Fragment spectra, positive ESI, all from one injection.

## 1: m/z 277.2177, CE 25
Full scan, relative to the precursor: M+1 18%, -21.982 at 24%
strong (>30%): 277.2172 [precursor]
medium (5-30%): 81.0708 [C6H9+] 95.0866 [C7H11+] 105.0707 [C8H9+] 107.0863 [C8H11+] 109.1019 [C8H13+] 119.0864 [C9H11+] 121.1023 [C9H13+] 133.1020 [C10H13+] 135.1177 [C10H15+] 147.1175 [C11H15+] 149.1336 [C11H17+] 161.1335 [C12H17+] 165.0926 [C10H13O2+] 231.2126 [C17H27+ loss of CH2O2] 241.1970 [C18H25+ loss of 2 H2O] 249.2230 [C17H29O+ loss of CO] 259.2066
Call: Composition C18H29O2+; not identified further. RT = 21.9 min

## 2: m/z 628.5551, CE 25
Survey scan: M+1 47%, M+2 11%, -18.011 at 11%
strong (>30%): 313.2755 [C19H37O3+] 355.2858 [C21H39O4+] 383.3162 575.5049 593.5151
medium (5-30%): 77.9023 81.0708 [C6H9+] 95.0865 [C7H11+] 107.9259 111.1179 [C8H15+] 196.8459 228.8588 285.0115 337.2720 355.0703 355.2112 439.3801 [C27H51O4+] 511.5021
Call: triacylglycerol; TG 34:0; C37H70O6; [M+NH4]+. RT = 22.0 min

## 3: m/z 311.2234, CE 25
strong (>30%): 81.0709 [C6H9+] 95.0865 [C7H11+] 109.1022 [C8H13+] 164.9212 275.2022 [C18H27O2+ loss of 2 H2O] 279.2331 293.2124 [C18H29O3+ loss of H2O] 311.2236 [precursor]
medium (5-30%): 107.0863 [C8H11+] 119.0862 [C9H11+] 121.1021 [C9H13+] 125.0972 [C8H13O+] 135.1172 [C10H15+] 141.1284 [C9H17O+] 161.1335 [C12H17+] 233.2292 [C17H29+ loss of CH2O4] 251.2010 261.2215
Call: Composition C18H31O4+; not identified further. RT = 22.0 min

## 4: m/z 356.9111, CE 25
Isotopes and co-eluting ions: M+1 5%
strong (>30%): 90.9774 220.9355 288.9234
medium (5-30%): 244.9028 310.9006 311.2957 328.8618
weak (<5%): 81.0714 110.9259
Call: Unknown. RT = 22.0 min

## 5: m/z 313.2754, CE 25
strong (>30%): 271.2283 [C16H31O3+ loss of C3H6] 313.2745 [precursor]
medium (5-30%): 81.0711 [C6H9+] 83.0864 [C6H11+] 85.1022 [C6H13+] 90.9778 95.0864 [C7H11+] 97.1020 [C7H13+] 109.1018 [C8H13+] 111.1175 [C8H15+] 121.1021 [C9H13+] 123.1174 [C9H15+] 217.1962 [C16H25+ loss of C3H12O3] 235.2067 [C16H27O+ loss of C3H10O2] 248.9017 266.9110 277.2173 295.2300
Call: Composition C19H37O3+; not identified further. RT = 22.0 min

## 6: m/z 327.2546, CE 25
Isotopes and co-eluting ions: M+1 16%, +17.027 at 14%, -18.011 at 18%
strong (>30%): 271.2286 [C16H31O3+ loss of C3H4O] 327.2544 [precursor]
medium (5-30%): 81.0708 [C6H9+] 83.0864 [C6H11+] 95.0865 [C7H11+] 97.1020 [C7H13+] 109.1018 [C8H13+] 111.1175 [C8H15+] 121.1019 [C9H13+] 123.1176 [C9H15+] 133.1020 [C10H13+] 135.1181 [C10H15+] 137.1329 [C10H17+] 147.1177 [C11H15+] 217.1967 [C16H25+] 225.2222 [C15H29O+] 235.2070 [C16H27O+ loss of C3H8O3] 295.2284 [C18H31O3+ loss of CH4O]
Call: Composition C19H35O4+; not identified further. RT = 22.0 min

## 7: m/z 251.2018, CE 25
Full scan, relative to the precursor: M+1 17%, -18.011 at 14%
strong (>30%): 95.0864 [C7H11+] 233.1911 [C16H25O+ loss of H2O] 251.2017 [precursor]
medium (5-30%): 79.0551 [C6H7+] 81.0708 [C6H9+] 93.0709 [C7H9+] 107.0864 [C8H11+] 109.1022 [C8H13+] 119.0863 [C9H11+] 121.1022 [C9H13+] 123.0812 [C8H11O+] 123.1174 [C9H15+] 133.1021 [C10H13+] 135.0813 [C9H11O+] 135.1180 [C10H15+] 149.0973 [C10H13O+] 149.1331 [C11H17+] 215.1808 [C16H23+ loss of 2 H2O]
Call: Composition C16H27O2+; not identified further. RT = 22.1 min

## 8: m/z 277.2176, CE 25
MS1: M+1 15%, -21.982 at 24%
strong (>30%): 277.2171 [precursor]
medium (5-30%): 81.0707 [C6H9+] 93.0709 [C7H9+] 95.0865 [C7H11+] 107.0865 [C8H11+] 109.1021 [C8H13+] 119.0861 [C9H11+] 121.1017 [C9H13+] 133.1019 [C10H13+] 135.1173 [C10H15+] 147.1178 [C11H15+] 161.1334 [C12H17+] 165.0913 229.0730 231.2117 [C17H27+ loss of CH2O2] 241.1959 249.2227 [C17H29O+ loss of CO] 259.2061
Call: Composition C18H29O2+; not identified further. RT = 22.1 min

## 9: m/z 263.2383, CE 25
strong (>30%): 245.2278 [C18H29+ loss of H2O] 263.2384 [precursor]
medium (5-30%): 80.9489 81.0711 [C6H9+] 95.0865 [C7H11+] 107.0865 [C8H11+] 109.0662 [C7H9O+] 109.1021 [C8H13+] 119.0870 [C9H11+] 121.1023 [C9H13+] 123.1179 [C9H15+] 125.0966 [C8H13O+] 133.1019 [C10H13+] 147.1179 [C11H15+] 149.1336 [C11H17+] 161.1325 164.9217 175.1483
Call: Composition C18H31O+; not identified further. RT = 22.1 min

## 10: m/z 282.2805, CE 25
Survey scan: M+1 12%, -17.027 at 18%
strong (>30%): 282.2800 [precursor]
medium (5-30%): 83.0865 [C6H11+] 84.9607 90.9776 95.0863 [C7H11+] 97.1019 [C7H13+] 109.1011 110.9334 111.1175 [C8H15+] 121.1017 [C9H13+] 132.9401 163.1486 217.9522 247.2436 [C18H31+ loss of H2O + NH3] 265.2549 [C18H33O+ loss of NH3]
Call: Composition C18H36NO+; not identified further. RT = 22.1 min

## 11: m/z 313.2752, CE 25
strong (>30%): 95.0867 [C7H11+] 271.2286 [C16H31O3+ loss of C3H6] 295.2283 313.2748 [precursor]
medium (5-30%): 81.0709 [C6H9+] 83.0866 [C6H11+] 90.9776 97.1020 [C7H13+] 109.1021 [C8H13+] 111.1179 [C8H15+] 123.1177 [C9H15+] 135.1175 [C10H15+] 137.1334 [C10H17+] 235.2070 [C16H27O+ loss of C3H10O2] 248.9025 249.2229 [C17H29O+ loss of C2H8O2] 266.9129 277.2179
Call: Composition C19H37O3+; not identified further. RT = 22.1 min

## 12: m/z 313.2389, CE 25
strong (>30%): 81.0709 [C6H9+] 83.0864 [C6H11+] 85.1022 [C6H13+] 90.9776 95.0864 [C7H11+] 97.1018 [C7H13+] 109.1018 [C8H13+] 123.1179 [C9H15+] 164.9219 217.1954 220.9068 235.2066 [C16H27O+ loss of C2H6O3] 248.9028 266.9124 271.2279 277.2160 295.2289 [C18H31O3+ loss of H2O]
medium (5-30%): 121.1021 [C9H13+]
Call: Composition C18H33O4+; not identified further. RT = 22.1 min

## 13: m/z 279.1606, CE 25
strong (>30%): 80.9488 81.0709 [C6H9+] 95.0865 [C7H11+] 109.1018 [C8H13+] 121.1016 [C9H13+] 149.0241 [C8H5O3+] 243.2115 261.2229
medium (5-30%): 83.0864 [C6H11+] 90.9775 93.0708 [C7H9+] 107.0866 [C8H11+] 123.1175 [C9H15+] 135.1176 [C10H15+] 137.1331 [C10H17+] 141.1277 [C9H17O+] 147.1171 164.9214
Call: Composition C16H23O4+; not identified further. RT = 22.2 min

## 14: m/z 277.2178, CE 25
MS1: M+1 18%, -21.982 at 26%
strong (>30%): 277.2171 [precursor]
medium (5-30%): 93.0708 [C7H9+] 95.0865 [C7H11+] 105.0706 [C8H9+] 119.0863 [C9H11+] 121.1020 [C9H13+] 133.1021 [C10H13+] 135.1174 [C10H15+] 147.1172 [C11H15+] 149.1328 [C11H17+] 161.1338 [C12H17+] 165.0921 [C10H13O2+] 179.1074 [C11H15O2+ loss of C7H14] 179.1432 231.2125 [C17H27+ loss of CH2O2] 241.1963 [C18H25+ loss of 2 H2O] 249.2219 259.2069 [C18H27O+ loss of H2O]
Call: Composition C18H29O2+; not identified further. RT = 22.2 min

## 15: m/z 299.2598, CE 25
strong (>30%): 81.0709 [C6H9+] 83.0865 [C6H11+] 95.0864 [C7H11+] 97.1022 [C7H13+] 109.1019 [C8H13+] 111.1178 [C8H15+] 121.1022 [C9H13+] 123.1179 [C9H15+] 141.1284 [C9H17O+] 147.1179 [C11H15+] 155.1440 [C10H19O+] 164.9214 245.2280 [C18H29+ loss of 3 H2O] 257.1761 263.2379 267.1961 281.2458 299.2601 [precursor]
Call: Composition C18H35O3+; not identified further. Likely class: Fatty Acyls. RT = 22.2 min.
Chance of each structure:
- FA 18:1+1O, CCCCCCCCC1OC1CCCCCCCC(=O)O as [M+H]+ 0.20
- 9,10-Dihydroxystearic acid, CCCCCCCCC(O)C(O)CCCCCCCC(=O)O as [M+H-H2O]+ 0.03
- other 0.77

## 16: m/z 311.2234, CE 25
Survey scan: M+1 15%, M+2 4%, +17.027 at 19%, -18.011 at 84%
strong (>30%): 81.0707 [C6H9+] 95.0863 [C7H11+] 109.1022 [C8H13+] 121.1016 [C9H13+] 141.1285 [C9H17O+] 164.9213 247.2074 [C17H27O+ loss of CH2O2 + H2O] 275.2015 279.2314 293.2136 [C18H29O3+ loss of H2O] 311.2229 [precursor]
medium (5-30%): 90.9775 97.1021 [C7H13+] 107.0863 [C8H11+] 123.1171 [C9H15+] 135.1174 [C10H15+] 149.1335 [C11H17+] 159.1171
Call: Composition C18H31O4+; not identified further. RT = 22.2 min

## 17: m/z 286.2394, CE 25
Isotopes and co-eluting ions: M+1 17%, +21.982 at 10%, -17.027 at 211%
strong (>30%): 251.2017 [C16H27O2+ loss of H2O + NH3] 269.2124 [C16H29O3+ loss of NH3]
medium (5-30%): 81.0708 [C6H9+] 95.0863 [C7H11+] 109.1014 [C8H13+] 123.1172 [C9H15+] 141.1280 [C9H17O+] 155.1438 [C10H19O+] 191.7848 205.1955 215.1811 [C16H23+ loss of H9NO3] 223.2069 [C15H27O+ loss of CH5NO2] 229.8870 233.1913 [C16H25O+ loss of 2 H2O + NH3]
weak (<5%): 97.0656 [C6H9O+] 106.0722 121.1019 [C9H13+] 226.1823 [C13H24NO2+ loss of C3H8O]
Call: C16H32NO3+; most likely C16H28O3 as [M+NH4]+. No structure assigned. RT = 22.2 min

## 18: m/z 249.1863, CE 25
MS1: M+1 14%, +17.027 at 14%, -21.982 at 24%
strong (>30%): 249.1868 [precursor]
medium (5-30%): 81.0711 [C6H9+] 93.0708 [C7H9+] 95.0867 [C7H11+] 107.0865 [C8H11+] 109.1018 [C8H13+] 121.1020 [C9H13+] 133.1018 [C10H13+] 147.1181 [C11H15+] 151.1126 [C10H15O+ loss of C6H10O] 161.0961 161.1324 166.8669 203.1815 [C15H23+ loss of CH2O2] 221.1915 [C15H25O+ loss of CO] 231.1405 231.1755 [C16H23O+ loss of H2O] 231.2104
Call: Composition C16H25O2+; not identified further. RT = 22.3 min

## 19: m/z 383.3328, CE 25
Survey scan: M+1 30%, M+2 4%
strong (>30%): 383.3320 [precursor]
weak (<5%): 81.0709 [C6H9+] 95.0861 [C7H11+] 107.0495 [C7H7O+] 109.1021 [C8H13+] 157.1024 [C12H13+] 163.1487 [C12H19+] 247.2431 [C18H31+] 341.2668 365.3223 [C27H41+ loss of H2O]
Call: Composition C27H43O+; not identified further. Likely class: Steroids and steroid derivatives. RT = 22.3 min

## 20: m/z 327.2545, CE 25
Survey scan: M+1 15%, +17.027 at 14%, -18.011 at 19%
strong (>30%): 95.0862 [C7H11+] 109.1019 [C8H13+] 327.2542 [precursor]
medium (5-30%): 81.0707 [C6H9+] 83.0863 [C6H11+] 97.1019 [C7H13+] 99.0812 [C6H11O+] 121.1017 [C9H13+] 123.1175 [C9H15+] 133.1018 [C10H13+] 135.1175 [C10H15+] 207.2112 217.1967 [C16H25+] 225.2242 [C15H29O+] 235.2063 253.2177 [C16H29O2+ loss of C3H6O2] 271.2276 295.2268
Call: Composition C19H35O4+; not identified further. RT = 22.3 min

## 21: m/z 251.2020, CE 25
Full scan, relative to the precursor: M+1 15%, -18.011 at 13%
strong (>30%): 215.1803 [C16H23+ loss of 2 H2O] 251.2021 [precursor]
medium (5-30%): 81.0708 [C6H9+] 85.0658 [C5H9O+] 93.0708 [C7H9+] 95.0864 [C7H11+] 107.0861 [C8H11+] 109.1020 [C8H13+] 121.1021 [C9H13+] 123.1178 [C9H15+] 133.1021 [C10H13+] 135.0812 [C9H11O+] 135.1178 [C10H15+] 145.1017 147.1175 [C11H15+] 149.0969 [C10H13O+] 149.1334 [C11H17+] 233.1908
Call: Composition C16H27O2+; not identified further. RT = 22.3 min

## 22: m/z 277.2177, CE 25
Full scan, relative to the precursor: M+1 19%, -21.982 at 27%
strong (>30%): 277.2170 [precursor]
medium (5-30%): 81.0709 [C6H9+] 93.0708 [C7H9+] 95.0865 [C7H11+] 105.0709 [C8H9+] 119.0864 [C9H11+] 121.1021 [C9H13+] 123.0813 [C8H11O+] 133.1021 [C10H13+] 135.1177 [C10H15+] 137.0973 [C9H13O+] 147.1176 [C11H15+] 161.1335 [C12H17+] 165.0921 [C10H13O2+] 231.2127 [C17H27+ loss of CH2O2] 241.1965 [C18H25+ loss of 2 H2O] 249.2229 [C17H29O+ loss of CO] 259.2057
Call: Composition C18H29O2+; not identified further. RT = 22.3 min

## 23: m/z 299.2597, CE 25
strong (>30%): 81.0709 [C6H9+] 83.0866 [C6H11+] 95.0864 [C7H11+] 97.1020 [C7H13+] 109.1021 [C8H13+] 111.1176 [C8H15+] 123.0817 [C8H11O+] 123.1174 [C9H15+] 125.0967 [C8H13O+] 133.1019 [C10H13+] 141.1273 151.1131 [C10H15O+] 164.9217 175.1493 229.8837 245.2269 257.1759 263.2389 [C18H31O+ loss of 2 H2O]
Call: Composition C18H35O3+; not identified further. RT = 22.3 min.
Chance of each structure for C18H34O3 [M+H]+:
- FA 18:1+1O, CCCCCCCCC1OC1CCCCCCCC(=O)O 0.12
- other 0.88

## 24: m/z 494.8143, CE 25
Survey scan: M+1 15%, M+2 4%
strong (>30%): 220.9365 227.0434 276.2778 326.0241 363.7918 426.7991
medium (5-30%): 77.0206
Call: No annotation. RT = 22.3 min

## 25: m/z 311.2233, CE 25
strong (>30%): 81.0708 [C6H9+] 95.0864 [C7H11+] 109.1020 [C8H13+] 121.1018 [C9H13+] 164.9208 275.2020 [C18H27O2+ loss of 2 H2O] 279.2325 293.2123
medium (5-30%): 93.0708 [C7H9+] 123.1175 [C9H15+] 125.0969 [C8H13O+] 131.0865 [C10H11+] 135.1179 [C10H15+] 161.1332 [C12H17+] 247.2065 257.1906 261.2221 311.2243 [precursor]
Call: Composition C18H31O4+; not identified further. RT = 22.3 min

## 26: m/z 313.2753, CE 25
strong (>30%): 95.0865 [C7H11+] 271.2280 [C16H31O3+ loss of C3H6] 295.2281 313.2750 [precursor]
medium (5-30%): 81.0709 [C6H9+] 83.0865 [C6H11+] 85.1024 [C6H13+] 90.9777 97.1021 [C7H13+] 109.1022 [C8H13+] 111.1179 [C8H15+] 123.1176 [C9H15+] 135.1175 [C10H15+] 217.1969 [C16H25+ loss of C3H12O3] 235.2068 [C16H27O+ loss of C3H10O2] 248.9021 266.9121 277.2166
Call: Composition C19H37O3+; not identified further. RT = 22.4 min

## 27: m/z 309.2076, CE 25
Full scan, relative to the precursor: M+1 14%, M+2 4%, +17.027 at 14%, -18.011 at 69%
strong (>30%): 90.9776 193.1240 [C12H17O2+] 245.1915 [C17H25O+ loss of CH2O2 + H2O] 273.1857 277.2167 291.1974 [C18H27O3+ loss of H2O] 309.2082 [precursor]
medium (5-30%): 83.0864 [C6H11+] 109.1024 [C8H13+] 110.9159 147.0810 [C10H11O+] 147.1175 [C11H15+] 151.1130 [C10H15O+] 165.0922 [C10H13O2+] 178.9467 249.1853 263.2014 286.0454
Call: Composition C18H29O4+; not identified further. RT = 22.4 min

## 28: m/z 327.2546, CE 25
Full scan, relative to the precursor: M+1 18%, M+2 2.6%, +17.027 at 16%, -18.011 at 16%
strong (>30%): 95.0867 [C7H11+] 327.2549 [precursor]
medium (5-30%): 81.0708 [C6H9+] 83.0867 [C6H11+] 97.1023 [C7H13+] 109.1022 [C8H13+] 111.1177 [C8H15+] 113.0971 [C7H13O+] 121.1024 [C9H13+] 123.1175 [C9H15+] 129.0555 [C6H9O3+] 137.1334 [C10H17+] 141.1280 [C9H17O+] 207.2101 217.1966 [C16H25+] 225.2222 [C15H29O+] 271.2279 [C16H31O3+ loss of C3H4O] 295.2272
Call: Composition C19H35O4+; not identified further. RT = 22.4 min

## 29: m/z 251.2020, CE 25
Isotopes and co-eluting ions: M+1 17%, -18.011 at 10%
strong (>30%): 95.0864 [C7H11+] 215.1802 251.2014 [precursor]
medium (5-30%): 81.0707 [C6H9+] 93.0707 [C7H9+] 97.0653 [C6H9O+] 107.0864 [C8H11+] 109.1019 [C8H13+] 119.0861 [C9H11+] 121.1018 [C9H13+] 123.1174 [C9H15+] 133.1020 [C10H13+] 135.0811 [C9H11O+] 135.1177 [C10H15+] 147.1175 [C11H15+] 149.0964 [C10H13O+] 149.1328 [C11H17+] 233.1922 [C16H25O+ loss of H2O]
Call: Composition C16H27O2+; not identified further. RT = 22.4 min

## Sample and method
Source: Mus musculus
Acquired on: Thermo Q Exactive Plus Orbitrap
Study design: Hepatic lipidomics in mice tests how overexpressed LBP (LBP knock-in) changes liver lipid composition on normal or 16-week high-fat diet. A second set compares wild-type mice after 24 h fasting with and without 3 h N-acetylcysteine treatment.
This injection: material: liver; method: positive mode, reversed phase C18; time: 16 weeks; treatment: high-fat diet; genotype: LBP overexpression knock-in (LBP KI/KI)
Project: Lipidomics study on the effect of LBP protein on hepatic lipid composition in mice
